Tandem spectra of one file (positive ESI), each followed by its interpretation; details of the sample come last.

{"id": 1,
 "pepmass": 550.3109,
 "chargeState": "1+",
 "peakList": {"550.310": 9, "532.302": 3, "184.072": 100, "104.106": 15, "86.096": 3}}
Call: The ion is C26H49NO9P+. Estimated probability 0.93. Observed at 60 s. CE 27.

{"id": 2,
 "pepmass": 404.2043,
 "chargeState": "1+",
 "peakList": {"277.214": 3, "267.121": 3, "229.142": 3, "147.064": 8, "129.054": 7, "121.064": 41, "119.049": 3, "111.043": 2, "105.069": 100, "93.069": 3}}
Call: Likely formula C22H26O6 ([M+NH4]+, ion C22H30NO6+). Estimated probability 0.91. Observed at 65 s. CE 27.
Ranked candidates for C22H26O6 [M+NH4]+: Cc1ccc(C2OC3COC(c4ccc(C)cc4)OC3C(C(O)CO)O2)cc1 (33%) | Cc1ccccc1C1OC2COC(c3ccccc3C)OC2C(C(O)CO)O1 (8%) | Cc1ccc(C2OCC(C(O)C(O)C3COC(c4ccc(C)cc4)O3)O2)cc1 (8%) | Cc1ccc(C2OCC(C3OC(c4ccc(C)cc4)OC3C(O)CO)O2)cc1 (5%) | other (46%)

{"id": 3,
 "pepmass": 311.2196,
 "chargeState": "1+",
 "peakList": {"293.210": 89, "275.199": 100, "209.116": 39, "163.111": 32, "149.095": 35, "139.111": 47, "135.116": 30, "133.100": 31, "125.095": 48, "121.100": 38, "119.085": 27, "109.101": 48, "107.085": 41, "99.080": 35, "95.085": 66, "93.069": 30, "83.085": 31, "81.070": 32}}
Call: The ion is C18H31O4+. Class: Fatty Acyls. Estimated probability 1.00. Observed at 64 s. CE 27.

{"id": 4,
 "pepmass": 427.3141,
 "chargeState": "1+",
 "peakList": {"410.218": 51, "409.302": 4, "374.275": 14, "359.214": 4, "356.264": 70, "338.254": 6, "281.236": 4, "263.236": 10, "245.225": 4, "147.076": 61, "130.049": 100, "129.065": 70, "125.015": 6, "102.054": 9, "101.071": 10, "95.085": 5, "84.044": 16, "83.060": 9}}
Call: Likely formula C23H42N2O5 ([M+H]+, ion C23H43N2O5+). Class: Carboxylic acids and derivatives. Estimated probability 0.90. Observed at 72 s. CE 27.

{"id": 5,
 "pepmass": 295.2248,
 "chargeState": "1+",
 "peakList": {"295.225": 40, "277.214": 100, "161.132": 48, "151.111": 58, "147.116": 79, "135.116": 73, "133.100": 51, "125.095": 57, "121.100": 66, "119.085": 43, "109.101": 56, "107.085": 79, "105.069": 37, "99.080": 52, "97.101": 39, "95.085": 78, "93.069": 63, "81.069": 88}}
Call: The ion is C18H31O3+. Estimated probability 1.00. Observed at 66 s. CE 27.

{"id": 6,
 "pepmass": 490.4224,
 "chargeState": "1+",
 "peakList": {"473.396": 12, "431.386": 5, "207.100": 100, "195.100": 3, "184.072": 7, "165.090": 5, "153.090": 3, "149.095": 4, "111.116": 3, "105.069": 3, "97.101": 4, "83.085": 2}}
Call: Assigned ions: 431.386 C29H51O2+, 207.100 C12H15O3+, 165.090 C10H13O2+. Level 3: C31H52O3 | [M+NH4]+ | alpha-TOCHOPHERYL ACETATE or isomer | CC(=O)Oc1c(C)c(C)c2c(c1C)CCC(C)(CCCC(C)CCCC(C)CCCC(C)C)O2 The spectrum does not place double bonds or branches. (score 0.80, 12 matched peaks). Observed at 69 s. CE 27.

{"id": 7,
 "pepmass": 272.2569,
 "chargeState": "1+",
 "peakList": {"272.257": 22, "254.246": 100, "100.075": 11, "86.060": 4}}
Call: Peaks explained: 254.246 C16H32NO+, 100.075 C5H10NO+. Likely formula C16H33NO2 ([M+H]+, ion C16H34NO2+). Estimated probability 0.81. Observed at 80 s. CE 27.
Ranked candidates for C16H33NO2 [M+H]+: CCCCCCCCCCCCN1CCOC(O)C1 (in silico) (11%) | other (89%)

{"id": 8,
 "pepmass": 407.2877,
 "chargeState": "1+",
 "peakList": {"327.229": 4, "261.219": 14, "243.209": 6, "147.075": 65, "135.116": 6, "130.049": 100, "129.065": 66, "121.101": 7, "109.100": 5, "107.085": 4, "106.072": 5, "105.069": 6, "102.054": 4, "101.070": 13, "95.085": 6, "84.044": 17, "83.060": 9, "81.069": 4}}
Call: Fragments: 130.049 C5H8NO3+, 129.065 C5H9N2O2+. Lipid FA 18:3 amide of glutamine (C23H38N2O4, [M+H]+), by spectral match. Observed at 58 s. CE 27.

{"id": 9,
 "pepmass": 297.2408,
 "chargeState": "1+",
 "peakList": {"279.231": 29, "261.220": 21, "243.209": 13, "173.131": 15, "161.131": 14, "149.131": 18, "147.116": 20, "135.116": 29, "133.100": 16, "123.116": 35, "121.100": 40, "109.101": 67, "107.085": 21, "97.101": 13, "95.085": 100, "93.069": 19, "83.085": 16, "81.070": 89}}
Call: The ion is C18H33O3+. Estimated probability 1.00. Observed at 68 s. CE 27.

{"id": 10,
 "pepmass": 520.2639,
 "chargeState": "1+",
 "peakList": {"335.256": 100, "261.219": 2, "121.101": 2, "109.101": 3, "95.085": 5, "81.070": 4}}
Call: The ion is C24H43NO9P+. Estimated probability 0.99. Observed at 76 s. CE 27.

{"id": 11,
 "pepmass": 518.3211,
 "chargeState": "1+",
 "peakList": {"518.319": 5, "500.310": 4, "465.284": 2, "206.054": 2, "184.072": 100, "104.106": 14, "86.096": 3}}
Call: [M+H]+ of LPC 18:3, C26H48NO7P (rule-based lipid annotation). Observed at 67 s. CE 27.

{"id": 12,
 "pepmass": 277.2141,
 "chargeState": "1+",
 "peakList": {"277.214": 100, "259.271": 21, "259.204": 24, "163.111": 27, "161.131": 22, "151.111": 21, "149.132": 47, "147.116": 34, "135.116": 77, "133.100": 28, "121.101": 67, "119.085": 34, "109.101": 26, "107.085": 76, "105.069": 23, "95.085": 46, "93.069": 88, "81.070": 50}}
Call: The ion is C18H29O2+. Estimated probability 1.00. Observed at 73 s. CE 27.

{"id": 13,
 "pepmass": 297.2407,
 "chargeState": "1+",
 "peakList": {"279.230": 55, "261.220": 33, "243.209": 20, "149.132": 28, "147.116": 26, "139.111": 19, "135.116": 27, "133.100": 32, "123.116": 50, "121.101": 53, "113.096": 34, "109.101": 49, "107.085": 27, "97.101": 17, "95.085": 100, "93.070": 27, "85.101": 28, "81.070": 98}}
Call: Peaks explained: 279.230 C18H31O2+, 121.101 C9H13+, 95.085 C7H11+, 81.070 C6H9+. The ion is C18H33O3+. Estimated probability 1.00. Observed at 76 s. CE 27.

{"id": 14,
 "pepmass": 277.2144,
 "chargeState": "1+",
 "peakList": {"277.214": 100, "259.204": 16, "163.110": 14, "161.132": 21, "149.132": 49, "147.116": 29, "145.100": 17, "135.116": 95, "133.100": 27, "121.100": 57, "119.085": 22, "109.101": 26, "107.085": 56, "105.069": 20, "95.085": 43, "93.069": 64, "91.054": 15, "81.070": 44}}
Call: Fragment formulas: 135.116 C10H15+, 93.069 C7H9+. The ion is C18H29O2+. Estimated probability 1.00. Observed at 59 s. CE 27.

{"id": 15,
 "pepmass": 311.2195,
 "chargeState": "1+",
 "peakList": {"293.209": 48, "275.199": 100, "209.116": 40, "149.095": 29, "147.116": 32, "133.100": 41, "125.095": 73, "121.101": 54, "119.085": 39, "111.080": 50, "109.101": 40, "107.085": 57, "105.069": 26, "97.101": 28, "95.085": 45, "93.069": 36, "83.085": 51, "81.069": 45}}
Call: Precursor ion composition C18H31O4+; no structure assigned. Observed at 49 s. CE 27.

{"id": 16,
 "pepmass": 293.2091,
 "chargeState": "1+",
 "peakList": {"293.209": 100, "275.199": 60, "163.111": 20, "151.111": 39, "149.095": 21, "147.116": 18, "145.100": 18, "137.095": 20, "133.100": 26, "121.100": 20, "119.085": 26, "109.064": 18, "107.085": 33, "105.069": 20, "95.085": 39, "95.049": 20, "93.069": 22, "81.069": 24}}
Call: The ion is C18H29O3+. Estimated probability 1.00. Observed at 54 s. CE 27.

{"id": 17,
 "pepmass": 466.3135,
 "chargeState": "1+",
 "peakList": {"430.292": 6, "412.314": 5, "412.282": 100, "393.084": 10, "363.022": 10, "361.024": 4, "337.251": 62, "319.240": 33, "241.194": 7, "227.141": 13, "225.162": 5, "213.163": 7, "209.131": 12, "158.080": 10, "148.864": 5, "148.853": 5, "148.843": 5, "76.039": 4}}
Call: [M+H]+ of C26H43NO6. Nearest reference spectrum glycocholic acid, CC(CCC(=O)NCC(=O)O)C1CCC2C3C(O)CC4CC(O)CCC4(C)C3CC(O)C12C; the fit is partial, so an isomer is as likely. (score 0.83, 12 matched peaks). Observed at 64 s. CE 27.

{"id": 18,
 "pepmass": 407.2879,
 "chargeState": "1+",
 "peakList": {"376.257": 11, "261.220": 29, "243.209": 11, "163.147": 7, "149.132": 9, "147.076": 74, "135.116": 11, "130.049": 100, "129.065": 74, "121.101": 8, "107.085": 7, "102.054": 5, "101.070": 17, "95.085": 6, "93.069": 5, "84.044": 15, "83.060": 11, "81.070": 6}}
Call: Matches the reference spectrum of FA 18:3 amide of glutamine: C23H38N2O4, ion [M+H]+. Double-bond position and branching are not determined. Observed at 65 s. CE 27.

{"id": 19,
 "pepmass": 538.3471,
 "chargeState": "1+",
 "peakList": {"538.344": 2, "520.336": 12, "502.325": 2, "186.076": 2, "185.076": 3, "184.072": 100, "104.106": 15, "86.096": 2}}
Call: Likely formula C26H52NO8P ([M+H]+, ion C26H53NO8P+). Estimated probability 0.97. Observed at 79 s. CE 27.

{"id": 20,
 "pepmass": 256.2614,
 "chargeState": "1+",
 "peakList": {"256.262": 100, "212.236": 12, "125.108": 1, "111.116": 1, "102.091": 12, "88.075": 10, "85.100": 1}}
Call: Fragment formulas: 212.236 C14H30N+, 102.091 C5H12NO+. The ion is C16H34NO+. Estimated probability 0.99. Observed at 68 s. CE 27.
Ranked candidates for C16H35NO2 [M+H-H2O]+: Lauryldiethanolamine, CCCCCCCCCCCCN(CCO)CCO (22%) | other (78%)

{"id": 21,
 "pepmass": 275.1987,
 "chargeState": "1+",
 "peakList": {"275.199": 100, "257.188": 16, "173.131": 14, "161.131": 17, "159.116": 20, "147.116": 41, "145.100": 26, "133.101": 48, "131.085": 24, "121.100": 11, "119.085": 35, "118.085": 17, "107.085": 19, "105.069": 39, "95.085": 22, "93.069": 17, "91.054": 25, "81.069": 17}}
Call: The ion is C18H27O2+. Class: Fatty Acyls. May be an in-source fragment. Estimated probability 1.00. Observed at 51 s. CE 27.

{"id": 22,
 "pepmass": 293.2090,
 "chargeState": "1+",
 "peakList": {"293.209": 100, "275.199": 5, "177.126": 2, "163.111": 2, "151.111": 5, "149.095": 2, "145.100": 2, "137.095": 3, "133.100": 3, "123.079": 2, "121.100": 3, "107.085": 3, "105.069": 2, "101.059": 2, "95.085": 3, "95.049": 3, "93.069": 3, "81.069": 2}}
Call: Ion formula probably C18H29O3+. Estimated probability 0.79. Observed at 78 s. CE 27.

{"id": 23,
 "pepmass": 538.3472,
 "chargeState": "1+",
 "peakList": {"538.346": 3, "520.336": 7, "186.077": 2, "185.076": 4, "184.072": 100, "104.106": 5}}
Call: Likely formula C26H52NO8P ([M+H]+, ion C26H53NO8P+). Estimated probability 0.97. Observed at 73 s. CE 27.

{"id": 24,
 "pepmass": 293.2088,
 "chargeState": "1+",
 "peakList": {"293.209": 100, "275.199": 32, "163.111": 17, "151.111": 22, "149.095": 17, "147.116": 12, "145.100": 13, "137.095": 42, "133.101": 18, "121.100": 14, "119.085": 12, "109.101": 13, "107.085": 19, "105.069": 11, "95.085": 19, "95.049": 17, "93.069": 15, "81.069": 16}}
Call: Fragment formulas: 275.199 C18H27O2+, 151.111 C10H15O+, 137.095 C9H13O+, 107.085 C8H11+. The ion is C18H29O3+. Estimated probability 1.00. Observed at 68 s. CE 27.

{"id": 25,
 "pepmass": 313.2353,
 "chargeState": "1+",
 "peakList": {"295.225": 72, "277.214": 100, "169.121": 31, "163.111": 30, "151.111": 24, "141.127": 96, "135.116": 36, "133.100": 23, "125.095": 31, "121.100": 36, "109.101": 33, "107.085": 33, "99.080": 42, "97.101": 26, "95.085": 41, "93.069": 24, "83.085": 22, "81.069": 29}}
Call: Fragment formulas: 277.214 C18H29O2+, 141.127 C9H17O+. The ion is C18H33O4+. Estimated probability 1.00. Observed at 64 s. CE 27.

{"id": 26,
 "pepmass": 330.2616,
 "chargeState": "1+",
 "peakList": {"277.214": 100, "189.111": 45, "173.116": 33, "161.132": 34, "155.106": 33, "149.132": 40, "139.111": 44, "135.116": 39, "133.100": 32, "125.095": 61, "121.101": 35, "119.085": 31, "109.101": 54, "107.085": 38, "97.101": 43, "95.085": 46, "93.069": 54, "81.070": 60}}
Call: Fragments: 277.214 C18H29O2+, 125.095 C8H13O+, 93.069 C7H9+, 81.070 C6H9+. The ion is C18H36NO4+. Estimated probability 1.00. Observed at 79 s. CE 27.

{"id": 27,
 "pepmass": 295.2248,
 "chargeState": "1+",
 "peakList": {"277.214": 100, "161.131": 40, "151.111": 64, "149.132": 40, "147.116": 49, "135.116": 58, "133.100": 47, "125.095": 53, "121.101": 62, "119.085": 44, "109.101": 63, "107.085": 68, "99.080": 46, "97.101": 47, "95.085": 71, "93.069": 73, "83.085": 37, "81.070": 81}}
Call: The ion is C16H32NaO3+. This ion alone may not settle the call. Estimated probability 0.95. Observed at 73 s. CE 27.

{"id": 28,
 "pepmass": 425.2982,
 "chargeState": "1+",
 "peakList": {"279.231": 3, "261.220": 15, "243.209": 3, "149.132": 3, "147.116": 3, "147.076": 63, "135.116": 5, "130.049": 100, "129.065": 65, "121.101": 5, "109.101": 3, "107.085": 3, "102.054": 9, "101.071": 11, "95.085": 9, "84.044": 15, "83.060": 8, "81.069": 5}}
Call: Fragment formulas: 130.049 C5H8NO3+, 129.065 C5H9N2O2+. Likely formula C23H40N2O5 ([M+H]+, ion C23H41N2O5+). Estimated probability 0.90. Observed at 63 s. CE 27.

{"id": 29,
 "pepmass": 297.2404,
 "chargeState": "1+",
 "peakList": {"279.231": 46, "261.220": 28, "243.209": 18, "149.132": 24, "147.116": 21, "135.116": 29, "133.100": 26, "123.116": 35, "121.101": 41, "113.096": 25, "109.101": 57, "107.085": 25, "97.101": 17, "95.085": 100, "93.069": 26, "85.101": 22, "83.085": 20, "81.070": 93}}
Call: The ion is C18H33O3+. Estimated probability 1.00. Observed at 59 s. CE 27.

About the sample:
Sample origin: Helicoverpa armigera
Mass spectrometer: Thermo Fusion Tribrid Orbitrap
Study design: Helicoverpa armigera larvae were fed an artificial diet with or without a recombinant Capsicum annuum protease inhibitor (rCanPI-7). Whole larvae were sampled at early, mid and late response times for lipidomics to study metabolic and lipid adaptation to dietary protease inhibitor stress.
Medium: artificial diet
Time: early response (0.5-6 h)
Material: whole larvae
Method: positive mode
Treatment: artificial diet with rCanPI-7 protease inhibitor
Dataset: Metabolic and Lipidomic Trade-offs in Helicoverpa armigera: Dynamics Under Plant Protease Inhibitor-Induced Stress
